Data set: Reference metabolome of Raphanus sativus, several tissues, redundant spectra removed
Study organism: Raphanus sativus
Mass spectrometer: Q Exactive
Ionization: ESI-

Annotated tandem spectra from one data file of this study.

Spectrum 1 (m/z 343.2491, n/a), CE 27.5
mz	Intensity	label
343.2489	100	precursor
328.0578	1
293.2127	4	C18H29O3- loss of CH6O2
243.1604	5	C13H23O4- loss of C6H12O
225.1491	9
211.1332	2
193.1230	10
171.1029	37	C9H15O3- loss of C10H20O2
153.0191	3
139.1130	2	C9H15O-
127.1126	2	C8H15O-
121.1021	6	C9H13-
99.0817	8	C6H11O-
86.1196	1
65.9208	1
61.9885	1
59.0138	5	C2H3O2-
Call: Ion C19H35O5-, likely [M-H]- of C19H36O5; structure open. Class: Fatty Acyls. Estimated probability 0.97.
Chance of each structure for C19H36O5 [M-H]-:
- 9,13-dihydroxy-12-methoxyoctadec-10-enoic acid, CCCCCC(O)C(C=CC(O)CCCCCCCC(=O)O)OC, p=30%
- 9,13-dihydroxy-10-methoxyoctadec-11-enoic acid, CCCCCC(O)C=CC(OC)C(O)CCCCCCCC(=O)O, p=5%
- 12,13-dihydroxy-11-methoxy-9-octadecenoic acid, CCCCCC(O)C(O)C(C=CCCCCCCCC(=O)O)OC, p=4%
- something else, p=61%

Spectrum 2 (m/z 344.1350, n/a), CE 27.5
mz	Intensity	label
328.1079	2
179.0560	9	C6H11O6- loss of C9H11NO2
165.0745	6
164.0716	100	C9H10NO2- loss of C6H12O6
150.0418	3
148.0487	3
147.0453	53	C9H7O2- loss of C6H15NO6
133.0145	5	C4H5O5-
115.0038	3
113.0246	8	C5H5O3-
101.0245	8	C4H5O3-
93.0349	3
89.0245	36	C3H5O3-
72.9931	5	C2HO3-
72.0092	13	C2H2NO2-
71.0138	29	C3H3O2-
70.8846	5
59.0138	30	C2H3O2-
Call: Composition C15H22NO8-; not identified further. Estimated probability 0.97.

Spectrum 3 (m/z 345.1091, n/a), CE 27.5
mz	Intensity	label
345.1093	100	precursor
301.1195	31	C16H17N2O4- loss of CO2
283.1087	11	C16H15N2O3- loss of CH2O3
257.1297	40	C15H17N2O2- loss of C2O4
241.0984	5	C14H13N2O2- loss of C3H4O4
229.0974	5
215.1190	10	C13H15N2O- loss of C4H2O5
214.1237	10	C14H16NO- loss of C3HNO5
213.0665	5	C12H9N2O2- loss of C5H8O4
209.0330	8	C9H7NO5-•
186.0928	8	C12H12NO- loss of C5H5NO5
177.0432	7	C9H7NO3-•
165.0430	40	C8H7NO3-•
134.0616	9	C8H8NO-
133.0535	30	C8H7NO-•
132.0456	58	C8H6NO-
124.0771	9	C7H10NO-
122.0613	6	C7H8NO-
106.0662	9	C7H8N-
95.0378	5
71.0139	5	C3H3O2-
59.0139	8	C2H3O2-
Call: Ion C17H17N2O6-, likely [M-H]- of C17H18N2O6; structure open. Estimated probability 0.98.

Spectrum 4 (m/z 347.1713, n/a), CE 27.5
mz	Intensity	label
197.1180	3
185.1193	1
169.1239	1
157.1237	2
144.1110	5
143.1078	100	C8H15O2-
116.0506	1
101.0241	1
73.0295	3
71.0139	4	C3H3O2-
70.0795	1
59.0138	7	C2H3O2-
Call: Composition C16H27O8-; not identified further. Estimated probability 0.99.

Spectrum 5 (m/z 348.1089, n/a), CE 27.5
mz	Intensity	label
306.0984	14	C15H16NO6- loss of C2H2O
288.0877	63	C15H14NO5- loss of C2H4O2
230.0823	14	C13H12NO3- loss of C4H6O4
204.0665	15	C11H10NO3- loss of C6H8O4
188.0718	68	C11H10NO2- loss of C6H8O5
159.0300	28	C6H7O5- loss of C11H11NO2
158.0612	18	C10H8NO- loss of C7H10O6
142.0662	11	C10H8N-
141.0195	30	C6H5O4-
129.0195	35	C5H5O4-
116.0507	100	C8H6N-
113.0245	10	C5H5O3-
111.0089	23	C5H3O3-
101.0244	11	C4H5O3-
99.0089	11	C4H3O3-
97.0294	12	C5H5O2-
85.0296	16	C4H5O2-
83.0140	22	C4H3O2-
71.0138	32	C3H3O2-
69.0346	15	C4H5O-
68.9982	11	C3HO2-
59.0138	77	C2H3O2-
Call: Composition C17H18NO7-; not identified further. Estimated probability 1.00.

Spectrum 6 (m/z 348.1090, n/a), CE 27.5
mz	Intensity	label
306.0980	16
288.1408	14
288.0879	58	C15H14NO5- loss of C2H4O2
230.0813	13
204.0654	16
200.1396	13
188.0719	62	C11H10NO2- loss of C6H8O5
159.0300	25	C6H7O5- loss of C11H11NO2
158.0610	17	C10H8NO- loss of C7H10O6
142.0662	12	C10H8N-
141.0198	24	C6H5O4-
129.0193	25	C5H5O4-
116.0507	100	C8H6N-
113.0246	12	C5H5O3-
111.0089	26	C5H3O3-
101.0246	12	C4H5O3-
85.0294	14	C4H5O2-
83.0139	20	C4H3O2-
71.0138	31	C3H3O2-
69.0346	12	C4H5O-
68.9982	12	C3HO2-
59.0138	75	C2H3O2-
Call: Composition C17H18NO7-; not identified further. Estimated probability 1.00.

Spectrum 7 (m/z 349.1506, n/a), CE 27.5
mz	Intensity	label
133.0145	1
120.0125	1
119.0353	2
113.0245	1
111.0087	5	C5H3O3-
101.0247	2
96.9601	9
89.0246	3
71.0138	6	C3H3O2-
60.0172	1
59.0138	100	C2H3O2-
Call: Composition C15H25O9-; not identified further. Estimated probability 0.99.

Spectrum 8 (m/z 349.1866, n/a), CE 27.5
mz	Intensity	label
349.1868	69	precursor
233.0931	5
187.1339	15	C10H19O3- loss of C6H10O5
179.0563	15	C6H11O6- loss of C10H18O2
161.0456	21	C6H9O5- loss of C10H20O3
143.0349	11	C6H7O4-
131.0352	5	C5H7O4-
119.0350	32	C4H7O4-
113.0245	39	C5H5O3-
101.0245	61	C4H5O3-
99.0088	5	C4H3O3-
96.9603	4
95.0140	6	C5H3O2-
89.0245	78	C3H5O3-
87.0088	4	C3H3O3-
85.0295	24	C4H5O2-
83.0139	6	C4H3O2-
73.0294	10	C3H5O2-
72.9932	7	C2HO3-
71.0138	97	C3H3O2-
59.0138	100	C2H3O2-
57.0345	4	C3H5O-
Call: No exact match. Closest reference: 2-(6-hydroxy-2,6-dimethylocta-2,7-dienoxy)-6-(hydroxymethyl)oxane-3,4,5-triol, C=CC(C)(O)CCC=C(C)COC1OC(CO)C(O)C(O)C1O ([M-H]- 331.1762), shifted by +18.0106 (+H2O). Ion formula C16H29O8-. Suggests water added: a hydrated form, or a less dehydrated ion of the same compound. The link is tentative.

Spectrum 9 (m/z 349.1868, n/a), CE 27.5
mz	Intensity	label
349.1867	100	precursor
229.1443	2
188.1371	4
187.1339	62	C10H19O3- loss of C6H10O5
183.1387	2	C11H19O2- loss of C5H10O6
171.1391	1
169.1234	5	C10H17O2- loss of C6H12O6
142.1318	2
141.1286	28	C9H17O-
119.0352	6	C4H7O4-
113.0247	8	C5H5O3-
101.0245	14	C4H5O3-
95.0138	2	C5H3O2-
89.0245	15	C3H5O3-
87.0088	1
85.0296	5	C4H5O2-
83.0138	2
73.0295	1
72.9930	4	C2HO3-
71.0138	19	C3H3O2-
59.0138	33	C2H3O2-
58.0059	2
Call: Composition C16H29O8-; not identified further. Class: Fatty Acyls. Estimated probability 1.00.

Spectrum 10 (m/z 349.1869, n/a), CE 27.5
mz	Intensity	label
349.1869	53	precursor
187.1335	5	C10H19O3- loss of C6H10O5
179.0561	5	C6H11O6- loss of C10H18O2
169.1233	4
161.0462	2
149.0457	2
143.0352	3
141.1291	3
131.0353	3
119.0351	37	C4H7O4-
113.0245	23	C5H5O3-
101.0245	48	C4H5O3-
96.9599	5
95.0137	3
89.0245	68	C3H5O3-
87.0087	4
85.0296	14	C4H5O2-
83.0138	2
72.9932	6	C2HO3-
71.0138	65	C3H3O2-
59.0138	100	C2H3O2-
58.0059	4
Call: Composition C16H29O8-; not identified further. Estimated probability 1.00.

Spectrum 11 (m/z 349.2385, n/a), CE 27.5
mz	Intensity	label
349.2434	6	precursor
306.2154	11
305.2122	100	C19H29O3- loss of C2H4O
287.2032	2
265.1487	2
261.2226	5	C18H29O- loss of C3H4O3
217.1599	2
203.1438	1
191.1447	1
189.1287	7	C13H17O- loss of C8H16O3
165.1284	1
96.9602	3
83.0502	2
59.0138	2
Call: Composition C21H33O4-; not identified further. Estimated probability 1.00.

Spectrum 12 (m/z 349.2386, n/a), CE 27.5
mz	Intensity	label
349.2392	22	precursor
332.2306	3
331.2279	20	C21H31O3- loss of H2O
320.2314	4
319.2280	40	C20H31O3- loss of CH2O
305.2133	6	C19H29O3- loss of C2H4O
303.2337	6	C20H31O2- loss of CH2O2
291.2323	5
289.2171	5	C19H29O2- loss of C2H4O2
287.2373	2
277.2171	15	C18H29O2- loss of C3H4O2
273.2232	3
261.2216	2
139.0762	3
89.0245	4	C3H5O3-
85.0295	2
76.0121	2
75.0088	100	C2H3O3-
73.0296	8	C3H5O2-
71.0139	19	C3H3O2-
59.0138	9	C2H3O2-
57.0344	2
Call: Composition C21H33O4-; not identified further. Estimated probability 1.00.

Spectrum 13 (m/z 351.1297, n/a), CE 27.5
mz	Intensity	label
351.1295	81	precursor
333.1161	3
307.1665	3
267.0715	3
249.0610	17
145.0621	3
133.0142	10	C4H5O5-
115.0039	7	C4H3O4-
113.0247	23	C5H5O3-
102.0642	3
101.0609	100	C5H9O2-
99.0089	8	C4H3O3-
98.9559	6
96.9603	3
95.0141	5	C5H3O2-
89.0246	6	C3H5O3-
87.0088	6	C3H3O3-
85.0296	16	C4H5O2-
75.0087	15	C2H3O3-
72.9930	7	C2HO3-
71.0138	18	C3H3O2-
59.0138	15	C2H3O2-
Call: Ion C14H23O10-, likely [M-H]- of C14H24O10; structure open. Estimated probability 0.98.

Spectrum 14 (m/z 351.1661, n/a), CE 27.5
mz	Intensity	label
307.1673	1
165.0017	1
145.0623	2
133.0147	2
127.0519	2
115.0770	1
71.0140	2
59.0139	100	C2H3O2-
Call: Formula only (level 4): ion C15H27O9-; adduct uncertain.

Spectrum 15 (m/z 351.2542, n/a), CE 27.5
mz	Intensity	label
351.2543	31	precursor
334.2468	12
333.2436	100	C21H33O3- loss of H2O
315.2334	1
289.2537	4	C20H33O- loss of CH2O3
245.1903	2
192.9967	4
165.0923	2
165.0018	5
137.0614	2
126.0307	2
61.9882	1
59.0138	3
Call: Ion C21H35O4-, likely [M-H]- of C21H36O4; structure open. Estimated probability 0.94.

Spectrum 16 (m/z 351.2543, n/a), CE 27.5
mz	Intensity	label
351.2535	19	precursor
334.2470	12
333.2436	100	C21H33O3- loss of H2O
289.2551	2
245.1931	1
165.0920	1
137.0972	1
137.0613	2
123.0446	1
75.0090	2
59.0138	2
Call: Ion C21H35O4-, likely [M-H]- of C21H36O4; structure open. Estimated probability 0.95.

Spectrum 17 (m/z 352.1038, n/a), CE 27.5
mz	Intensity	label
352.1037	60	precursor
293.0853	4
292.0828	42	C14H14NO6- loss of C2H4O2
262.0722	5	C13H12NO5- loss of C3H6O3
232.0615	29	C12H10NO4- loss of C4H8O4
217.0378	4
191.0544	4
190.0510	56	C10H8NO3- loss of C6H10O5
175.0275	4
165.0020	4
146.0612	26	C9H8NO-
133.0146	5	C4H5O5-
131.0378	19	C8H5NO-•
119.0352	23	C4H7O4-
113.0246	21	C5H5O3-
101.0245	29	C4H5O3-
89.0245	53	C3H5O3-
85.0296	12	C4H5O2-
72.9931	5	C2HO3-
71.0139	57	C3H3O2-
59.0138	100	C2H3O2-
58.0058	4
Call: Composition C16H18NO8-; not identified further. Estimated probability 0.99.

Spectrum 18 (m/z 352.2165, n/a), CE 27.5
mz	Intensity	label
352.2165	96	precursor
308.1898	2
184.0288	1
152.0024	4	C3H6NO4S-
96.9602	100	HO4S-
95.9525	5
79.9574	10
59.0138	2
Call: Ion C16H34NO5S-, likely [M-H]- of C16H35NO5S; structure open. Class: Organic sulfuric acids and derivatives. Estimated probability 0.97.
Chance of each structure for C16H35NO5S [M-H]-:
- CCCCCCCCCCCCN(CCO)CCOS(=O)(=O)O (in silico), p=20%
- something else, p=80%

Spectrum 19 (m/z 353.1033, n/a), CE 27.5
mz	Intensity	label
353.1033	100	precursor
339.0825	9
338.0797	85	C19H14O6-•
337.0718	11	C19H13O6- loss of CH4
324.0605	8
323.0905	9
323.0562	76	C18H11O6- loss of C2H6
322.0835	23
310.1145	26
307.0613	14	C18H11O5- loss of C2H6O
295.0613	34	C17H11O5- loss of C3H6O
294.0897	24	C18H14O4-•
279.0664	63	C17H11O4- loss of C3H6O2
264.0782	12
263.0714	28	C17H11O3- loss of C3H6O3
262.0642	9	C17H10O3-•
252.0747	9
251.0715	76	C16H11O3- loss of C4H6O3
235.0767	17	C16H11O2- loss of C4H6O4
223.0766	13	C15H11O2- loss of C5H6O4
207.0817	12	C15H11O- loss of C5H6O5
96.9601	29
Call: Composition C20H17O6-; not identified further. Estimated probability 1.00.

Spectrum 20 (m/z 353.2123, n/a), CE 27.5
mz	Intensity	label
353.2119	100	precursor
178.0956	4
177.0921	67	C11H13O2- loss of C12H16O
164.1162	6
163.1129	92	C11H15O- loss of C12H14O2
96.9602	5
Call: Ion C23H29O3-, likely [M-H]- of C23H30O3; structure open. Class: Benzene and substituted derivatives. Estimated probability 1.00.
Chance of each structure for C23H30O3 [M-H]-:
- Cc1cc(Cc2cc(C)cc(C(C)(C)C=O)c2O)c(O)c(C(C)(C)C)c1 (in silico), p=10%
- Cc1cc(C(C)(C)C)cc(Cc2cc(C(C)(C)C)cc(C=O)c2O)c1O, p=9%
- Cc1cc(Cc2cc(C=O)cc(C(C)(C)C)c2O)c(O)c(C(C)(C)C)c1 (in silico), p=4%
- bis(3-tert-butyl-2-hydroxy-5-methylphenyl)methanone, Cc1cc(C(=O)c2cc(C)cc(C(C)(C)C)c2O)c(O)c(C(C)(C)C)c1, p=3%
- something else, p=74%

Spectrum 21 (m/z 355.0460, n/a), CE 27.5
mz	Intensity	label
340.0851	8
325.0688	10
312.0591	10
311.0562	100	C17H11O6- loss of CO2
296.0323	7
268.0375	7
252.0430	36	C15H8O4-•
239.0928	9
224.0478	9
208.0529	22	C14H8O2-•
167.0503	7	C12H7O- loss of C6H4O7
154.9983	7
151.1126	6
141.0559	15
133.0147	12
115.0038	14	C4H3O4-
97.0659	13
96.9602	11
85.0296	9
71.0139	11	C3H3O2-
65.0033	6	C4HO-
59.0139	9	C2H3O2-
Call: Ion C18H11O8-, likely [M-H]- of C18H12O8; structure open. Estimated probability 0.98.

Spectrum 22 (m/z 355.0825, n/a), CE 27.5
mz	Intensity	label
355.0824	45	precursor
312.0966	10
311.0927	100	C18H15O5- loss of CO2
281.1749	5
225.0557	2
209.1190	2
209.0306	5
187.0768	2
181.0658	4
180.0585	2
163.0402	13	C9H7O3- loss of C10H8O4
123.0815	2
122.0330	2
121.0296	96	C7H5O2-
119.0503	19	C8H7O-
116.0504	3
85.0295	7	C4H5O2-
71.0930	1
71.0138	3
61.9882	1
59.0138	3
57.0345	2
Call: Ion C19H15O7-, likely [M-H]- of C19H16O7; structure open. Estimated probability 0.91.
Chance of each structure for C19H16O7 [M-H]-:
- 4-[2-(4-acetylbenzoyl)oxyethoxycarbonyl]benzoic acid, CC(=O)c1ccc(C(=O)OCCOC(=O)c2ccc(C(=O)O)cc2)cc1, p=28%
- something else, p=72%

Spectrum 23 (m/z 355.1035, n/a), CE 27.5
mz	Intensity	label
355.1043	6	precursor
295.0830	3
239.0919	2
235.0614	3
217.0505	5	C12H9O4- loss of C4H10O5
209.0305	2
202.0262	2
193.0506	17	C10H9O4- loss of C6H10O5
191.0714	2
191.0193	1
176.0439	6
175.0401	100	C10H7O3- loss of C6H12O6
161.0198	3
160.0166	63
149.0609	1
134.0374	9
132.0217	13
113.0246	2
89.0245	2
85.0295	5	C4H5O2-
71.0138	6	C3H3O2-
59.0138	10	C2H3O2-
Call: Ion C16H19O9-, likely [M-H]- of C16H20O9; structure open. Class: Cinnamic acids and derivatives. Estimated probability 1.00.
Chance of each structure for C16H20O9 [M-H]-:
- COc1cc(C=CC(=O)OC2C(O)OC(CO)C(O)C2O)ccc1O, p=47%
- HY-N2723, COc1cc(C=CC(=O)OCC2OC(O)C(O)C(O)C2O)ccc1O, p=4%
- Feruloyl Hexoside, COc1cc(C=CC(=O)OC2OC(CO)C(O)C(O)C2O)ccc1O, p=4%
- something else, p=45%

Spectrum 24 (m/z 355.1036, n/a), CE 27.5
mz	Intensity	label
355.1076	11	precursor
204.1398	14
194.0551	6
193.0508	90	C10H9O4- loss of C6H10O5
179.0563	77	C6H11O6- loss of C10H8O3
161.0458	18	C6H9O5- loss of C10H10O4
149.0608	8	C9H9O2-
145.0299	11	C9H5O2-
143.0352	9	C6H7O4-
134.0375	100	C8H6O2-•
123.0454	7	C7H7O2-
117.0347	11	C8H5O-
108.0218	7
106.0666	6
99.0453	9	C5H7O2-
85.0295	13	C4H5O2-
81.0344	5	C5H5O-
75.0088	32	C2H3O3-
73.0296	7	C3H5O2-
72.9931	7	C2HO3-
71.0139	10	C3H3O2-
59.0138	7	C2H3O2-
Call: Ion C16H19O9-; neutral C16H20O9, RDBE 7; structure open.

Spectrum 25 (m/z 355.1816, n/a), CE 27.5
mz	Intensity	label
355.1820	14	precursor
258.1107	4
257.1084	36	C18H13N2- loss of C6H10O
256.0971	1
255.0930	10	C18H11N2- loss of C6H12O
254.0850	2
246.1111	3
245.1083	33	C17H13N2- loss of C7H10O
242.1197	1
238.1243	1
209.0305	1
191.0195	1
117.0541	3
116.0507	73	C8H6N-
111.0089	1
98.0695	3
97.0659	100	C6H9O-
85.0296	5
Call: Formula C24H24N2O ([M-H]-), rings plus double bonds: 14. No structure assigned.
